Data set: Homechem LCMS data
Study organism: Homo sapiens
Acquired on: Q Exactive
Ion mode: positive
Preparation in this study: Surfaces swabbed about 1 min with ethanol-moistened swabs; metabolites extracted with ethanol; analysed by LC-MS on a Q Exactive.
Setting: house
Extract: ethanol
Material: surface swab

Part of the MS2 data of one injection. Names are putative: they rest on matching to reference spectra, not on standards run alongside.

{"Title": "F1", "Pepmass": 367.2488, "RtSec": 315, "PrecursorCharge": "1+", "productMz": [79.0545, 81.0701, 83.0856, 93.0700, 95.0856, 97.1013, 99.0804, 105.0698, 107.0855, 109.1014, 121.1012, 125.0961, 133.1009, 151.1117, 177.1278, 275.2006, 293.2111, 367.2480], "rel": [87, 118, 47, 91, 118, 119, 132, 57, 112, 57, 56, 151, 51, 65, 50, 117, 999, 225], "assignment": ["C6H7+", "C6H9+", "C6H11+", "C7H9+", "C7H11+", "C7H13+", "", "C8H9+", "C8H11+", "C8H13+", "C9H13+", "C8H13O+", "C10H13+", "C10H15O+", "C12H17O+", "C18H27O2+ (C3H8O3 lost)", "C18H29O3+ (C3H6O2 lost)", "C21H35O5+ (precursor)"]}
Call: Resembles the [M+H-H2O]+ spectrum of FA 18:2;O3 (m/z 311.2217); the precursor differs by +C3H4O. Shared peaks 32, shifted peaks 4. Ion formula C21H35O5+. The scaffold is a hypothesis.

{"Title": "F2", "Pepmass": 321.2428, "RtSec": 316, "PrecursorCharge": "1+", "productMz": [79.0545, 81.0701, 83.0857, 91.0541, 93.0699, 95.0855, 105.0701, 107.0857, 109.0648, 109.1012, 119.0853, 121.1010, 133.1012, 135.0801, 135.1168, 147.1168, 151.1118, 321.2426], "rel": [269, 506, 222, 237, 596, 485, 326, 428, 216, 298, 307, 246, 261, 220, 272, 202, 194, 999], "assignment": ["C6H7+", "C6H9+", "C6H11+", "C7H7+", "C7H9+", "C7H11+", "C8H9+", "C8H11+", "C7H9O+", "C8H13+", "C9H11+", "C9H13+", "C10H13+", "C9H11O+", "C10H15+", "C11H15+", "C10H15O+", "C20H33O3+ (precursor)"]}
Call: Ion formula C20H33O3+; adduct and structure open. (p = 1.00)

{"Title": "F3", "Pepmass": 199.1326, "RtSec": 318, "PrecursorCharge": "1+", "productMz": [81.0701, 83.0855, 91.0543, 93.0694, 95.0856, 107.0854, 109.1013, 111.0808, 139.9199, 140.0469, 143.0853, 157.1013, 171.1162, 190.8699, 199.1326], "rel": [64, 46, 38, 30, 51, 43, 274, 39, 27, 27, 66, 93, 27, 33, 999], "assignment": ["C6H9+", "C6H11+", "C7H7+", "C7H9+", "C7H11+", "C8H11+ (C3H8O3 lost)", "C8H13+ (C3H6O3 lost)", "C7H11O+ (C4H8O2 lost)", "", "", "", "", "", "", "C11H19O3+ (precursor)"]}
Call: Ion formula C11H19O3+; adduct and structure open. (p = 0.99)

{"Title": "F4", "Pepmass": 281.2113, "RtSec": 319, "PrecursorCharge": "1+", "productMz": [79.0545, 81.0701, 93.0700, 95.0491, 95.0856, 97.1012, 99.0804, 107.0857, 109.1011, 119.0856, 121.1012, 133.1012, 135.1168, 137.0960, 147.1166, 151.1119, 263.2009, 281.2113], "rel": [129, 283, 203, 168, 317, 117, 187, 226, 226, 158, 156, 134, 114, 158, 119, 461, 699, 999], "assignment": ["C6H7+", "C6H9+", "C7H9+", "C6H7O+", "C7H11+", "C7H13+", "", "C8H11+", "C8H13+", "C9H11+", "C9H13+", "C10H13+", "C10H15+", "C9H13O+", "C11H15+", "C10H15O+", "C17H27O2+ (H2O lost)", "C17H29O3+ (precursor)"]}
Call: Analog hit: FA 18:2;O3 | [M+H-2H2O]+ | delta -12.0000 | -C. (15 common, 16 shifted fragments) That gives C17H29O3+. Treat the relationship as a lead only.

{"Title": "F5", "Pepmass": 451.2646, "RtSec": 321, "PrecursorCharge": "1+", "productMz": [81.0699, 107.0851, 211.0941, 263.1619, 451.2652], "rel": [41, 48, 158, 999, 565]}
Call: Not annotated.

{"Title": "F6", "Pepmass": 365.2328, "RtSec": 324, "PrecursorCharge": "1+", "productMz": [81.0701, 89.0597, 93.0699, 95.0858, 99.0440, 105.0698, 107.0855, 111.0805, 119.0855, 121.1013, 133.1013, 135.0804, 135.1169, 149.0959, 165.0908, 193.1221, 291.1960, 365.2312], "rel": [299, 471, 234, 362, 145, 187, 283, 141, 139, 235, 155, 199, 212, 157, 226, 241, 248, 999], "assignment": ["C6H9+", "", "C7H9+", "C7H11+", "C5H7O2+", "C8H9+", "C8H11+", "C7H11O+", "C9H11+", "C9H13+", "C10H13+", "C9H11O+", "C10H15+", "C10H13O+", "C10H13O2+", "C12H17O2+", "C18H27O3+ (C3H6O2 lost)", "C21H33O5+ (precursor)"]}
Call: Ion formula C21H33O5+; adduct and structure open. (p = 0.98)

{"Title": "F7", "Pepmass": 342.0771, "RtSec": 327, "PrecursorCharge": "1+", "productMz": [158.9763, 186.9712, 204.9818, 342.0771], "rel": [999, 102, 68, 482], "assignment": ["C7H5Cl2+", "C8H5Cl2O+", "C8H7Cl2O2+", "C15H18Cl2N3O2+ (precursor)"]}
Call: [M+H]+, C15H17Cl2N3O2, CCCC1COC(Cn2cncn2)(c2ccc(Cl)cc2Cl)O1, Propiconazole [level 2]

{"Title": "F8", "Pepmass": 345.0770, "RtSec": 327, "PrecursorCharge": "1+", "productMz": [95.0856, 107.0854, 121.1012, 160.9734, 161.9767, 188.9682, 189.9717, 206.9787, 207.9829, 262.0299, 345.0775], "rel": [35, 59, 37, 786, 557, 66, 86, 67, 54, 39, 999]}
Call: No annotation.
